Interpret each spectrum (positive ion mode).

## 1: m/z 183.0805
peaks = [(95.0493,63,"C6H7O+ (loss of C7H4)"),(105.0337,999,"C7H5O+ benzoyl"),(113.9638,112),(123.0443,28),(123.0806,31),(125.0599,35),(131.9744,55),(159.9694,30),(165.0913,31),(183.0807,188,"precursor")]
-> [M+H]+ of C13H10O: Benzophenone, O=C(c1ccccc1)c1ccccc1. Class: Benzene and substituted derivatives. Retention 287 s.
Ranked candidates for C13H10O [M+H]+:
- Benzophenone, O=C(c1ccccc1)c1ccccc1 (95%)
- none of these (5%)

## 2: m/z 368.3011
peaks = [(57.0705,227,"C4H9+"),(69.0703,44,"C5H9+"),(71.0859,422,"C5H11+"),(73.0651,45,"C4H9O+"),(89.0599,999,"C4H9O2+"),(133.0861,491),(177.1124,97,"C8H17O4+ (loss of C10H25NO2)"),(201.1851,76,"C12H25O2+ (loss of C6H17NO4)"),(239.1492,135,"C10H23O6+ (loss of C8H19N)"),(351.2749,236,"C18H39O6+ (loss of NH3)")]
-> C18H42NO6+; most likely C18H38O6 as [M+NH4]+. No structure assigned. Class: Organooxygen compounds. Retention 286 s.
Ranked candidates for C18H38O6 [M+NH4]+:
- 3,6,9,12,15-Pentaoxatricosan-1-ol, CCCCCCCCOCCOCCOCCOCCOCCO (29%)
- CCC(C)CCCCOCCOCCOCCOCCOCCO (11%)
- none of these (60%)

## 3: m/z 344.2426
peaks = [(60.0813,98,"C3H10N+"),(81.0701,124,"C6H9+"),(85.0286,999,"C4H5O2+"),(93.0699,76,"C7H9+"),(95.0857,178,"C7H11+"),(109.1013,81,"C8H13+"),(121.1013,222),(139.1119,603,"C9H15O+"),(291.1955,140,"C18H27O3+ (loss of 2 H2O + NH3)"),(309.2053,97,"C18H29O4+ (loss of H2O + NH3)")]
-> [M+H]+ of CAR 11:1;O, C18H33NO5 (rule-based lipid annotation). Retention 285 s.

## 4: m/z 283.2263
peaks = [(69.0703,703,"C5H9+"),(81.0701,805,"C6H9+"),(93.0701,533,"C7H9+ (loss of C10H22O3)"),(95.0857,999,"C7H11+ (loss of C10H20O3)"),(107.0857,540,"C8H11+ (loss of C9H20O3)"),(109.1014,657,"C8H13+ (loss of C9H18O3)"),(121.1014,707),(265.1803,629),(265.2164,839,"C17H29O2+ (loss of H2O)"),(283.2259,522,"precursor")]
-> Composition C17H31O3+; not identified further. Retention 278 s.

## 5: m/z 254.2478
peaks = [(56.0500,98,"C3H6N+ (loss of C13H26O)"),(67.0546,83,"C5H7+ (loss of C11H25NO)"),(69.0703,100,"C5H9+ (loss of C11H23NO)"),(81.0701,95,"C6H9+ (loss of C10H23NO)"),(83.0858,73,"C6H11+ (loss of C10H21NO)"),(93.0700,71,"C7H9+ (loss of C9H23NO)"),(95.0856,102,"C7H11+ (loss of C9H21NO)"),(224.2375,157,"C15H30N+ (loss of CH2O)"),(236.2374,119,"C16H30N+ (loss of H2O)"),(254.2480,999,"precursor")]
-> Composition C16H32NO+; not identified further. Retention 279 s.

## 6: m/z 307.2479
peaks = [(57.0704,298,"C4H9+"),(69.0703,62,"C5H9+"),(71.0859,460,"C5H11+"),(89.0599,999,"C4H9O2+"),(107.0704,66,"C4H11O3+"),(133.0861,300),(177.1127,48,"C8H17O4+ (loss of C8H18O)"),(195.1229,126,"C8H19O5+ (loss of C8H16)"),(245.0701,61),(307.2497,51,"precursor")]
-> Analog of 3,6,9,12-Tetraoxatetracosan-1-ol (CCCCCCCCCCCCOCCOCCOCCOCCO); mass difference -56.0626, -C4H8. Likely C16H34O5, observed as [M+H]+. The formula is firmer than the structure. Retention 285 s.

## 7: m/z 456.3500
peaks = [(57.0705,208,"C4H9+"),(71.0859,399,"C5H11+"),(73.0652,68,"C4H9O+"),(89.0599,999,"C4H9O2+"),(93.0700,60,"C7H9+"),(117.0911,57,"C6H13O2+"),(133.0861,495),(177.1125,137,"C8H17O4+"),(201.1850,99,"C12H25O2+"),(439.3271,118,"C22H47O8+ (loss of NH3)")]
-> C22H50NO8+; most likely C22H46O8 as [M+NH4]+. No structure assigned. Class: Organooxygen compounds. Retention 287 s.
Ranked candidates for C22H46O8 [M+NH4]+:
- CCCCCCCCOCCOCCOCCOCCOCCOCCOCCO (37%)
- CCCCC(CC)COCCOCCOCCOCCOCCOCCOCCO (6%)
- none of these (57%)

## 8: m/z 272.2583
peaks = [(56.0500,93,"C3H6N+"),(67.0546,62,"C5H7+"),(69.0703,74,"C5H9+"),(81.0701,82,"C6H9+ (loss of C10H25NO2)"),(83.0857,63,"C6H11+ (loss of C10H23NO2)"),(95.0856,82,"C7H11+ (loss of C9H23NO2)"),(224.2376,179,"C15H30N+ (loss of CH4O2)"),(236.2375,117,"C16H30N+ (loss of 2 H2O)"),(254.2479,999,"C16H32NO+ (loss of H2O)"),(255.2512,66)]
-> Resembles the [M+H]+ spectrum of SPB 17:1;O2 (m/z 286.2741); the precursor differs by -CH2. Ion C16H34NO2+, neutral C16H33NO2. Most simply one CH2 fewer (demethylated form or lower homolog), position undetermined. The formula is firmer than the structure. Retention 279 s.

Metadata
Organism or sample type: Homo sapiens
Mass spectrometer: Q Exactive
Study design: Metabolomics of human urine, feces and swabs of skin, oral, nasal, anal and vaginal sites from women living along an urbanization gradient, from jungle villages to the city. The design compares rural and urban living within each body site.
Extract: ethanol-water (9:1)
Clinical group: healthy
Material: vagina
Method: C18 positive ESI, Q Exactive
Data set: Amerindians UrbanizationGradient
Keywords: feces, urine, skin, urban
